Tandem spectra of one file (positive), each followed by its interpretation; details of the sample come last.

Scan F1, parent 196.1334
105.0700/0.025(C8H9+ (C3H9NO2 lost)) 107.0856/0.023 122.0965/0.022 133.0650/0.021 150.0915/0.102(C9H12NO+ (C2H6O lost))
150.1279/0.031 164.0707/0.182 178.1228/1.000(C11H16NO+ (H2O lost)) 196.1334/0.867(C11H18NO2+ precursor)
Result: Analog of Dimetofrine (CNCC(O)c1cc(OC)c(O)c(OC)c1); mass difference -31.9898, -O2. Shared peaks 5, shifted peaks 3. Ion C11H18NO2+, neutral C11H17NO2. Most simply two oxygens fewer, position undetermined. The scaffold is a hypothesis. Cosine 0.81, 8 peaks. RT 5.9 min.

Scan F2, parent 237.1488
121.0649/0.051(C8H9O+) 135.0806/0.066(C9H11O+) 137.0599/0.054(C8H9O2+) 159.1171/0.268(C12H15+ (C2H6O3 lost)) 163.0755/0.101(C10H11O2+ (C4H10O lost))
177.0913/0.049(C11H13O2+ (C3H8O lost)) 177.1275/0.087(C12H17O+ (C2H4O2 lost)) 181.0861/0.156(C10H13O3+ (C4H8 lost)) 219.1382/0.091(C14H19O2+ (H2O lost)) 237.1488/1.000(C14H21O3+ precursor)
Result: Likely formula C14H20O3 ([M+H]+, ion C14H21O3+). RT 6.0 min.

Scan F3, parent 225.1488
85.0285/0.278(C4H5O2+) 105.0700/0.128(C8H9+) 123.1169/0.191(C9H15+) 133.1012/0.416(C10H13+ (C3H8O3 lost)) 147.1169/0.363(C11H15+ (C2H6O3 lost))
151.1118/0.446(C10H15O+ (C3H6O2 lost)) 165.0911/1.000(C10H13O2+ (C3H8O lost)) 207.1019/0.305 207.1379/0.365(C13H19O2+ (H2O lost)) 225.1484/0.164(C13H21O3+ precursor)
Result: Likely formula C13H20O3 ([M+H]+, ion C13H21O3+). RT 5.8 min.
Ranked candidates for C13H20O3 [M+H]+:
- Methyl jasmonate, CCC=CCC1C(=O)CCC1CC(=O)OC (0.21)
- other (0.79)

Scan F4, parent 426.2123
225.9994/0.433 313.1438/0.530(C19H21O4+) 331.1180/0.436(C18H19O6+ (C3H13NO2 lost)) 345.1706/0.609(C20H25O5+ (CH7NO3 lost)) 363.1441/0.477(C19H23O7+ (C2H9NO lost))
373.1650/0.614(C21H25O6+ (2 H2O + NH3 lost)) 391.1374/0.639 391.1766/1.000(C21H27O7+ (H2O + NH3 lost)) 409.1490/0.592 409.1887/0.480
Result: Ion formula C21H32NO8+; adduct and structure open. RT 5.9 min.

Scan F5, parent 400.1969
190.1592/1.000(C13H20N+) 259.1331/0.304(C16H19O3+) 287.1282/0.384(C17H19O4+) 305.1389/0.435(C17H21O5+ (C2H9NO3 lost)) 319.1543/0.397(C18H23O5+ (CH7NO3 lost))
333.1336/0.422(C18H21O6+ (CH9NO2 lost)) 347.1492/0.429(C19H23O6+ (2 H2O + NH3 lost)) 351.1445/0.410(C18H23O7+ (CH7NO lost)) 365.1600/0.811(C19H25O7+ (H2O + NH3 lost)) 383.1706/0.400(C19H27O8+ (NH3 lost))
Result: Ion formula C19H30NO8+; adduct and structure open. RT 5.9 min.

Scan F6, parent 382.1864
241.1228/0.281(C16H17O2+) 287.1285/0.393(C17H19O4+ (C2H9NO3 lost)) 301.1442/0.504(C18H21O4+ (CH7NO3 lost)) 315.1236/0.272(C18H19O5+ (CH9NO2 lost)) 319.1548/0.459(C18H23O5+ (CH5NO2 lost))
329.1389/0.414(C19H21O5+ (2 H2O + NH3 lost)) 333.1345/0.317(C18H21O6+ (CH7NO lost)) 347.1499/1.000(C19H23O6+ (H2O + NH3 lost)) 365.1609/0.953(C19H25O7+ (NH3 lost)) 382.1911/0.262(C19H28NO7+ precursor)
Result: Likely formula C19H24O7 ([M+NH4]+, ion C19H28NO7+). RT 5.9 min.

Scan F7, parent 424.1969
283.1334/0.300(C18H19O3+) 311.1279/0.288(C19H19O4+) 329.1387/0.408(C19H21O5+ (C2H9NO3 lost)) 343.1544/0.503(C20H23O5+ (CH7NO3 lost)) 357.1338/0.348(C20H21O6+ (CH9NO2 lost))
361.1649/0.441(C20H25O6+ (CH5NO2 lost)) 371.1489/0.453(C21H23O6+ (2 H2O + NH3 lost)) 375.1454/0.384(C20H23O7+ (CH7NO lost)) 389.1599/1.000(C21H25O7+ (H2O + NH3 lost)) 407.1714/0.904(C21H27O8+ (NH3 lost))
Result: Likely formula C21H26O8 ([M+NH4]+, ion C21H30NO8+). RT 6.1 min.

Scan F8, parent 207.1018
119.0858/0.219(C9H11+ (C3H4O3 lost)) 133.0286/0.160(C8H5O2+ (C4H10O lost)) 133.1014/0.225(C10H13+ (C2H2O3 lost)) 137.0599/1.000(C8H9O2+ (C4H6O lost)) 147.0807/0.545(C10H11O+ (C2H4O2 lost))
147.1170/0.161 161.0963/0.231(C11H13O+ (CH2O2 lost)) 175.0393/0.283 193.0498/0.806 207.1013/0.468(C12H15O3+ precursor)
Result: Ion formula C12H15O3+; adduct and structure open. RT 5.9 min.

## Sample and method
Source given for the study: Ocean Environmental Samples
MS platform: Q Exactive
Setting: ocean, CCE P2107 cruise
Method: Q Exactive
Dataset: 220420 CCEP2107JA EnvMetabOrbi
